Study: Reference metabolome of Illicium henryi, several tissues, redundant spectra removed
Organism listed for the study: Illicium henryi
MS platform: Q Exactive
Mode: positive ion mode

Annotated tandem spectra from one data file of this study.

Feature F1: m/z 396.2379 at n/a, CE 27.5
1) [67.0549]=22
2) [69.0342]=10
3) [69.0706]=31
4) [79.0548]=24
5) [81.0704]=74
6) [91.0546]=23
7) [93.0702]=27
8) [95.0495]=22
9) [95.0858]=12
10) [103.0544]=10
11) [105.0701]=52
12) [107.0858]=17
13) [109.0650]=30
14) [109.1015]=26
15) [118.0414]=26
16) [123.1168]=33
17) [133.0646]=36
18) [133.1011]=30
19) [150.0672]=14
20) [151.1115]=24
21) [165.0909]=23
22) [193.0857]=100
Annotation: C21H34NO6+; most likely C21H30O6 as [M+NH4]+. No structure assigned. Estimated probability 0.99.

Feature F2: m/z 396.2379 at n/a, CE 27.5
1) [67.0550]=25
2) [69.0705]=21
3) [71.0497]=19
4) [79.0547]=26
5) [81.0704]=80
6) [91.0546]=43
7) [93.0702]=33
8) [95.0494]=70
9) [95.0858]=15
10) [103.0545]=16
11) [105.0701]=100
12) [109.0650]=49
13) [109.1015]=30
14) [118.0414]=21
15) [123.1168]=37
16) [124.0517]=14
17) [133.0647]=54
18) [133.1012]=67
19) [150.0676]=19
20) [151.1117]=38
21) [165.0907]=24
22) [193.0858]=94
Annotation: C21H34NO6+; most likely C21H30O6 as [M+NH4]+. No structure assigned. Estimated probability 0.99.

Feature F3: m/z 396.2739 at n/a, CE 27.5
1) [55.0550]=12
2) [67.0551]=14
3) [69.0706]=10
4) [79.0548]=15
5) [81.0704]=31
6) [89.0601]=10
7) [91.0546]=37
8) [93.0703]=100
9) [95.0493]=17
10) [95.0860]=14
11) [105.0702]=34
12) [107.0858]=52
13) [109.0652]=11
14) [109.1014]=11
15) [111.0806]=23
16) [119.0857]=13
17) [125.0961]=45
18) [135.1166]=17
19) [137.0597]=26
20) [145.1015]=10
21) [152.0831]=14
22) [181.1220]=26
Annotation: Level 3: related to the [M+NH4]+ ion of 14-hydroxy-14-(hydroxymethyl)-5,9-dimethyltetracyclo[11.2.1.0,.0,]hexadecane-5-carboxylic acid, CC1(C(=O)O)CCCC2(C)C3CCC4CC3(CCC12)CC4(O)CO, with +C2H2O (+42.0106 Da). (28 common, 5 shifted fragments) Formula C22H34O5, [M+NH4]+. The formula is firmer than the structure.

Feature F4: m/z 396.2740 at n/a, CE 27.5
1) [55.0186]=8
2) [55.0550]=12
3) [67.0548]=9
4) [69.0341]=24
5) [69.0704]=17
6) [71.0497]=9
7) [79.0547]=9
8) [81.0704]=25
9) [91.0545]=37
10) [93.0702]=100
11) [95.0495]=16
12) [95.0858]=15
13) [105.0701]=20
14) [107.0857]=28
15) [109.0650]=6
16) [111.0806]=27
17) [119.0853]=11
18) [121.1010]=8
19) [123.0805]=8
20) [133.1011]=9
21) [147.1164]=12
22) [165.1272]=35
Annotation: C22H38NO5+; most likely C22H34O5 as [M+NH4]+. No structure assigned. Estimated probability 0.92.
Ranked candidates for C22H34O5 [M+NH4]+: CC(=O)OCC1=CC(=O)CC2C1(C)CCC(C)C2(C)CCC(C)CC(=O)O: 0.16; other: 0.84

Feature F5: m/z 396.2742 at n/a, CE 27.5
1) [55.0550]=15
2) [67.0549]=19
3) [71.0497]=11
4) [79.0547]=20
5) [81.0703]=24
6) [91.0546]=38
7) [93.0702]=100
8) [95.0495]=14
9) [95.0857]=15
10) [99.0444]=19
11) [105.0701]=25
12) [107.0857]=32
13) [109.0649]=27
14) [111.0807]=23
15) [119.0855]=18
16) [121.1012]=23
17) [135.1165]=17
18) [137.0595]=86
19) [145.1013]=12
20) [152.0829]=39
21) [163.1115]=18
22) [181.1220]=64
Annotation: C22H38NO5+; most likely C22H34O5 as [M+NH4]+. No structure assigned. Estimated probability 0.72.
Ranked candidates: Saliniketal A, CC(=CC=CC(C)C(O)C(C)C(O)C(C)C1OC2(C)CCC(O2)C1C)C(N)=O as [M+H]+: 0.08; CCC1OC(C(C)=CC(C)C=CC2CC(OC)=C(C)C(=O)O2)CCC1(C)O as [M+NH4]+: 0.04; other: 0.88
